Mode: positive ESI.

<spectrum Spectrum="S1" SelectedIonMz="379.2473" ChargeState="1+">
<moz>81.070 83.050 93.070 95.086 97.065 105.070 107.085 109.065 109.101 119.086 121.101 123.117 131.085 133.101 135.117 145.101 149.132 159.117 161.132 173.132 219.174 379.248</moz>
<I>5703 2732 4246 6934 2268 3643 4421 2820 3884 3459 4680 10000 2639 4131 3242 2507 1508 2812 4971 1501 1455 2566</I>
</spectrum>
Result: C22H34O5, [M+H]+: 5-[5-(acetyloxymethyl)-1,2,4a-trimethyl-7-oxo-3,4,8,8a-tetrahydro-2H-naphthalen-1-yl]-3-methylpentanoic acid or an isomer (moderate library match). C(C)(CCC1(C)C(C)CCC2(C)C(COC(C)=O)=CC(=O)CC21)CC(=O)O. Retention time: 5.1 min.
Peak assignments: 81.070: C6H9+ | 93.070: C7H9+ | 95.086: C7H11+ | 97.065: C6H9O+ | 105.070: C8H9+ | 107.085: C8H11+ | 109.065: C7H9O+ | 109.101: C8H13+ | 119.086: C9H11+ | 123.117: C9H15+ | 131.085: C10H11+ | 145.101: C11H13+ | 159.117: C12H15+ | 161.132: C12H17+ | 173.132: C13H17+ | 379.248: C22H35O5+ (precursor)

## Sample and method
Species: Euphorbiaceae
Mass spectrometer: Q-Exactive Plus
Preparation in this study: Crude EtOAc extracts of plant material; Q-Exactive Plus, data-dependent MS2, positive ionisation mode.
Setting: New Caledonia
Material: plant crude extract
Extract: ethyl acetate
Method: Q-Exactive Plus, ddMS2, positive mode
Project: New Caledonian Euphorbiaceae part1
Tags: euphorbiaceae, new-caledonia
